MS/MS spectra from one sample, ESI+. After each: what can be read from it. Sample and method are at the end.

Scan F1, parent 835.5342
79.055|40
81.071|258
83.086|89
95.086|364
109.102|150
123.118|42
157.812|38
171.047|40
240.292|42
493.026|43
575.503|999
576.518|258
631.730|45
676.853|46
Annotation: C43H80O13P+; most likely C43H79O13P as [M+H]+. No structure assigned. Class: Glycerophospholipids. RT = 4.0 min.
Peak formulas, by exact mass: 81.071 C6H9+; 83.086 C6H11+; 95.086 C7H11+; 109.102 C8H13+; 123.118 C9H15+; 575.503 C37H67O4+

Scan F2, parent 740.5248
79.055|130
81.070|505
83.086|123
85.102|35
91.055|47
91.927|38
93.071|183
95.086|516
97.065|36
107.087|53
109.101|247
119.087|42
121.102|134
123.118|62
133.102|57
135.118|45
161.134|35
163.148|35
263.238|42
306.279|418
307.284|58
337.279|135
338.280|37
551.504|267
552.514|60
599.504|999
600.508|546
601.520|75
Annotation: Level 3: PE 36:4 | C41H74NO8P | [M+H]+. RT = 4.4 min.
Peak formulas, by exact mass: 79.055 C6H7+; 81.070 C6H9+; 83.086 C6H11+; 91.055 C7H7+; 95.086 C7H11+; 107.087 C8H11+; 109.101 C8H13+; 119.087 C9H11+; 123.118 C9H15+; 135.118 C10H15+; 263.238 C18H31O+; 306.279 C20H36NO+; 551.504 C35H67O4+ (C6H8NO4P lost); 552.514 C38H66NO+ (C3H9O7P lost); 599.504 C39H67O4+ (C2H8NO4P lost); 601.520 C39H69O4+ (C2H6NO4P lost)

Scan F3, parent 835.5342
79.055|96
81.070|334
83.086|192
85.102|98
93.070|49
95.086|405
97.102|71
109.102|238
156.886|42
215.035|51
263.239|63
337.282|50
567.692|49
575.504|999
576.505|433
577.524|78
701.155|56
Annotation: C43H80O13P+; most likely C43H79O13P as [M+H]+. No structure assigned. Class: Glycerophospholipids. RT = 4.3 min.
Peak formulas, by exact mass: 79.055 C6H7+; 81.070 C6H9+; 83.086 C6H11+; 85.102 C6H13+; 93.070 C7H9+; 95.086 C7H11+; 97.102 C7H13+; 109.102 C8H13+; 215.035 C12H7O4+; 575.504 C37H67O4+

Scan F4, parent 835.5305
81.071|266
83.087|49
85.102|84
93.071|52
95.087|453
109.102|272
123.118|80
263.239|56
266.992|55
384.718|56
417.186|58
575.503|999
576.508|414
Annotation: C43H80O13P+; most likely C43H79O13P as [M+H]+. No structure assigned. Class: Glycerophospholipids. RT = 3.8 min.
Peak formulas, by exact mass: 81.071 C6H9+; 85.102 C6H13+; 93.071 C7H9+; 95.087 C7H11+; 123.118 C9H15+; 575.503 C37H67O4+

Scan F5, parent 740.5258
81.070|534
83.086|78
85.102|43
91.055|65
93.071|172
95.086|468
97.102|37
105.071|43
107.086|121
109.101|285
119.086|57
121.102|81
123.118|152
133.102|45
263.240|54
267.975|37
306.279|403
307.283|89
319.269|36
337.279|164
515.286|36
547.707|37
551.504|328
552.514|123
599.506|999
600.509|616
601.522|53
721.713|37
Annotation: [M+H]+ of PE 36:4, C41H74NO8P (rule-based lipid annotation). RT = 3.9 min.
Peak formulas, by exact mass: 81.070 C6H9+; 83.086 C6H11+; 85.102 C6H13+; 91.055 C7H7+; 95.086 C7H11+; 107.086 C8H11+; 109.101 C8H13+; 119.086 C9H11+; 121.102 C9H13+; 306.279 C20H36NO+; 551.504 C35H67O4+ (C6H8NO4P lost); 552.514 C38H66NO+ (C3H9O7P lost); 599.506 C39H67O4+ (C2H8NO4P lost); 600.509 C35H71NO4P+ (C6H4O4 lost); 601.522 C39H69O4+ (C2H6NO4P lost)

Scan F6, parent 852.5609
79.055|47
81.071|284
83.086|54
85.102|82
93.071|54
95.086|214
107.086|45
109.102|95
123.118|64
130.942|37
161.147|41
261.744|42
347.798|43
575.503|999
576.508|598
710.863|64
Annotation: Level 3: PI 34:2 | C43H79O13P | [M+NH4]+. RT = 4.1 min.
Peak formulas, by exact mass: 79.055 C6H7+; 81.071 C6H9+; 83.086 C6H11+; 85.102 C6H13+; 93.071 C7H9+; 95.086 C7H11+; 107.086 C8H11+; 109.102 C8H13+; 123.118 C9H15+; 575.503 C37H67O4+

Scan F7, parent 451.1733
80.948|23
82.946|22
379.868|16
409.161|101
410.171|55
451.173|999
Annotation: Ion formula C24H28NaO7+; adduct and structure open. RT = 4.4 min.
Peak formulas, by exact mass: 409.161 C22H26NaO6+ (C2H2O lost); 451.173 C24H28NaO7+ precursor

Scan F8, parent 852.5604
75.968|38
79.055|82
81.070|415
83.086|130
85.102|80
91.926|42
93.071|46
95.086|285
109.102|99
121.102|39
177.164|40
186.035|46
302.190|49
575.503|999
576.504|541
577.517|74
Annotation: phosphatidylinositol; PI 34:2; C43H79O13P; [M+NH4]+. RT = 4.5 min.
Peak formulas, by exact mass: 79.055 C6H7+; 81.070 C6H9+; 83.086 C6H11+; 85.102 C6H13+; 93.071 C7H9+; 95.086 C7H11+; 109.102 C8H13+; 177.164 C13H21+; 302.190 C22H24N+; 575.503 C37H67O4+; 577.517 C37H69O4+

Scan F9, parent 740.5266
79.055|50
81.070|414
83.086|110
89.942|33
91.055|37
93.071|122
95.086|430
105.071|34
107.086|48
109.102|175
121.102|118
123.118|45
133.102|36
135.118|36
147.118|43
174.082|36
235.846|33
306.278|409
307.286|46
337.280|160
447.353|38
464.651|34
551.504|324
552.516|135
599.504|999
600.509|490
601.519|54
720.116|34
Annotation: Level 3: PE 36:4 | C41H74NO8P | [M+H]+. RT = 3.9 min.
Peak formulas, by exact mass: 79.055 C6H7+; 81.070 C6H9+; 83.086 C6H11+; 93.071 C7H9+; 95.086 C7H11+; 107.086 C8H11+; 123.118 C9H15+; 306.278 C20H36NO+; 551.504 C35H67O4+ (C6H8NO4P lost); 552.516 C38H66NO+ (C3H9O7P lost); 599.504 C39H67O4+ (C2H8NO4P lost); 601.519 C39H69O4+ (C2H6NO4P lost)

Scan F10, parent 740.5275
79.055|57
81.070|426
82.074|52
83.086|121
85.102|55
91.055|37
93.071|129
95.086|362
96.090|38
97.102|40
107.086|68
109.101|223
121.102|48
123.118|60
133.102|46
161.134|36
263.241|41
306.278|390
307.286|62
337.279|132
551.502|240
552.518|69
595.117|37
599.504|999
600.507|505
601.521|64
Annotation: [M+H]+ of PE 36:4, C41H74NO8P (rule-based lipid annotation). RT = 4.6 min.
Peak formulas, by exact mass: 79.055 C6H7+; 81.070 C6H9+; 83.086 C6H11+; 85.102 C6H13+; 93.071 C7H9+; 95.086 C7H11+; 107.086 C8H11+; 109.101 C8H13+; 121.102 C9H13+; 123.118 C9H15+; 133.102 C10H13+; 306.278 C20H36NO+; 551.502 C35H67O4+ (C6H8NO4P lost); 599.504 C39H67O4+ (C2H8NO4P lost); 601.521 C39H69O4+ (C2H6NO4P lost)

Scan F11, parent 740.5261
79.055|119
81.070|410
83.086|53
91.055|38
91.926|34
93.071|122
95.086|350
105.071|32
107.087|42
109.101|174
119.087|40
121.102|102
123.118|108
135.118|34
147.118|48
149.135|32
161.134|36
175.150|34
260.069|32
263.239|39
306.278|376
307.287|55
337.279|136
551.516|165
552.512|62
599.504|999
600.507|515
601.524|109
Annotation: [M+H]+ of PE 36:4, C41H74NO8P (rule-based lipid annotation). RT = 3.8 min.
Peak formulas, by exact mass: 79.055 C6H7+; 81.070 C6H9+; 83.086 C6H11+; 95.086 C7H11+; 109.101 C8H13+; 306.278 C20H36NO+; 599.504 C39H67O4+ (C2H8NO4P lost)

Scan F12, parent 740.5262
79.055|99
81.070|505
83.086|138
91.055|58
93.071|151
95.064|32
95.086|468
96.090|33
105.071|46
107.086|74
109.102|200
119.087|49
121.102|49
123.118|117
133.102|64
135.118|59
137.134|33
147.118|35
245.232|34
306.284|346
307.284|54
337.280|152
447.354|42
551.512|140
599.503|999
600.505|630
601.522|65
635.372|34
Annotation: [M+H]+ of PE 36:4, C41H74NO8P (rule-based lipid annotation). RT = 4.0 min.
Peak formulas, by exact mass: 79.055 C6H7+; 81.070 C6H9+; 83.086 C6H11+; 91.055 C7H7+; 93.071 C7H9+; 95.086 C7H11+; 105.071 C8H9+; 107.086 C8H11+; 135.118 C10H15+; 599.503 C39H67O4+ (C2H8NO4P lost); 601.522 C39H69O4+ (C2H6NO4P lost)

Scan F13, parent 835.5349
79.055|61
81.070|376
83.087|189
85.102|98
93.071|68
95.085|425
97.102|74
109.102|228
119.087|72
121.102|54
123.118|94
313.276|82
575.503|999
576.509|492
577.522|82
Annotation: C43H80O13P+; most likely C43H79O13P as [M+H]+. No structure assigned. Class: Glycerophospholipids. RT = 4.5 min.
Peak formulas, by exact mass: 79.055 C6H7+; 81.070 C6H9+; 83.087 C6H11+; 85.102 C6H13+; 95.085 C7H11+; 97.102 C7H13+; 121.102 C9H13+; 123.118 C9H15+; 575.503 C37H67O4+; 577.522 C37H69O4+

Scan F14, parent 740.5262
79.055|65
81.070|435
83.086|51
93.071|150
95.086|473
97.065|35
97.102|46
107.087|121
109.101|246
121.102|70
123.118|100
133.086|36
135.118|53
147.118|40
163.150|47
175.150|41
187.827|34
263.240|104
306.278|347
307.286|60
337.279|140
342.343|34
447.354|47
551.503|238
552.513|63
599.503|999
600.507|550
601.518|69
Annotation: Lipid: PE 36:4 (C41H74NO8P, [M+H]+). Sum composition; the individual chains are not resolved. RT = 4.3 min.
Peak formulas, by exact mass: 79.055 C6H7+; 81.070 C6H9+; 83.086 C6H11+; 93.071 C7H9+; 95.086 C7H11+; 97.102 C7H13+; 109.101 C8H13+; 121.102 C9H13+; 123.118 C9H15+; 147.118 C11H15+; 306.278 C20H36NO+; 551.503 C35H67O4+ (C6H8NO4P lost); 552.513 C38H66NO+ (C3H9O7P lost); 599.503 C39H67O4+ (C2H8NO4P lost); 601.518 C39H69O4+ (C2H6NO4P lost)

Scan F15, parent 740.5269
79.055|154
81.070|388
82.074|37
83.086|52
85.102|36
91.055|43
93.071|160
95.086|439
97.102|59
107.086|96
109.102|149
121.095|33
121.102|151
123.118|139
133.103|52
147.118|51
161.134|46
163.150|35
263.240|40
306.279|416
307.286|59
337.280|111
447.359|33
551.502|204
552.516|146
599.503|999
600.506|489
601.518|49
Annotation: PE 36:4, C41H74NO8P, [M+H]+; phosphatidylethanolamine by its class-specific fragments. RT = 4.5 min.
Peak formulas, by exact mass: 79.055 C6H7+; 81.070 C6H9+; 83.086 C6H11+; 91.055 C7H7+; 93.071 C7H9+; 95.086 C7H11+; 97.102 C7H13+; 107.086 C8H11+; 109.102 C8H13+; 306.279 C20H36NO+; 551.502 C35H67O4+ (C6H8NO4P lost); 552.516 C38H66NO+ (C3H9O7P lost); 599.503 C39H67O4+ (C2H8NO4P lost); 601.518 C39H69O4+ (C2H6NO4P lost)

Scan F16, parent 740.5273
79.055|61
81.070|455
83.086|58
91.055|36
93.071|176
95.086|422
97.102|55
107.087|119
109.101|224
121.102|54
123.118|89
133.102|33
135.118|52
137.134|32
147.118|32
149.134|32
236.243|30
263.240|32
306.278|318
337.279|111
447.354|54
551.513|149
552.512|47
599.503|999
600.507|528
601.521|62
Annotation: PE 36:4, C41H74NO8P, [M+H]+; phosphatidylethanolamine by its class-specific fragments. RT = 4.1 min.
Peak formulas, by exact mass: 79.055 C6H7+; 81.070 C6H9+; 83.086 C6H11+; 93.071 C7H9+; 95.086 C7H11+; 97.102 C7H13+; 109.101 C8H13+; 121.102 C9H13+; 123.118 C9H15+; 306.278 C20H36NO+; 599.503 C39H67O4+ (C2H8NO4P lost); 601.521 C39H69O4+ (C2H6NO4P lost)

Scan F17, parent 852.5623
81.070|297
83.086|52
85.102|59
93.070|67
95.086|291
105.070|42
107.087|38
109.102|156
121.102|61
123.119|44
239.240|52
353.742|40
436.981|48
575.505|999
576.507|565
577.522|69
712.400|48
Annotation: Lipid: PI 34:2 (C43H79O13P, [M+NH4]+). Only the total of carbons and double bonds is known. RT = 4.3 min.
Peak formulas, by exact mass: 81.070 C6H9+; 83.086 C6H11+; 85.102 C6H13+; 93.070 C7H9+; 95.086 C7H11+; 105.070 C8H9+; 575.505 C37H67O4+; 712.400 C33H63NO13P+ (C10H20 lost)

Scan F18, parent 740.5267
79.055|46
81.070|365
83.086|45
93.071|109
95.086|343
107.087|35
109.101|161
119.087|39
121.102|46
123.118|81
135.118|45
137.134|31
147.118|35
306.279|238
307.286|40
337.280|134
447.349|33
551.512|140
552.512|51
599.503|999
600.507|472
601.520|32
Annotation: PE 36:4, C41H74NO8P, [M+H]+; phosphatidylethanolamine by its class-specific fragments. RT = 4.2 min.
Peak formulas, by exact mass: 79.055 C6H7+; 81.070 C6H9+; 83.086 C6H11+; 93.071 C7H9+; 95.086 C7H11+; 109.101 C8H13+; 121.102 C9H13+; 123.118 C9H15+; 306.279 C20H36NO+; 599.503 C39H67O4+ (C2H8NO4P lost)

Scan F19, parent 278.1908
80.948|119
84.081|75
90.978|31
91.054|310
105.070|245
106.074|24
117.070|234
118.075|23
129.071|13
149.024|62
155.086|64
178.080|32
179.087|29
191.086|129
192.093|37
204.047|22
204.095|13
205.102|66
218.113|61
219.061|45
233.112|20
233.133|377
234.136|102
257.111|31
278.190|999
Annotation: Ion formula C20H24N+; adduct and structure open. Class: Dibenzocycloheptenes. RT = 3.9 min.
Peak formulas, by exact mass: 84.081 C5H10N+ (C15H14 lost); 91.054 C7H7+ (C13H17N lost); 105.070 C8H9+ (C12H15N lost); 117.070 C9H9+ (C11H15N lost); 155.086 C12H11+ (C8H13N lost); 191.086 C15H11+ (C5H13N lost); 205.102 C16H13+ (C4H11N lost); 233.133 C18H17+ (C2H7N lost); 278.190 C20H24N+ precursor

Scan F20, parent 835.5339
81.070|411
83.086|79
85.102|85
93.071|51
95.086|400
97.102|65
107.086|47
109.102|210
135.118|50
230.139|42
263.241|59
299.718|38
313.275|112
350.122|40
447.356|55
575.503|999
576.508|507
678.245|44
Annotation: C43H80O13P+; most likely C43H79O13P as [M+H]+. No structure assigned. Class: Glycerophospholipids. RT = 4.6 min.
Peak formulas, by exact mass: 81.070 C6H9+; 83.086 C6H11+; 85.102 C6H13+; 93.071 C7H9+; 95.086 C7H11+; 97.102 C7H13+; 107.086 C8H11+; 109.102 C8H13+; 135.118 C10H15+; 313.275 C19H37O3+; 575.503 C37H67O4+

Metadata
Organism or sample type: Zea mays
MS platform: Q-Exactive
Preparation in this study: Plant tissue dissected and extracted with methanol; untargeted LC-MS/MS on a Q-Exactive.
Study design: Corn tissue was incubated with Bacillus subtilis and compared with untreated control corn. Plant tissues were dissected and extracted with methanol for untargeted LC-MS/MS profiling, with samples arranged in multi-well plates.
Material: corn plant tissue
Extract: methanol
Treatment: untreated control
Data set: Corn-Bacillus Interaction V
Tags: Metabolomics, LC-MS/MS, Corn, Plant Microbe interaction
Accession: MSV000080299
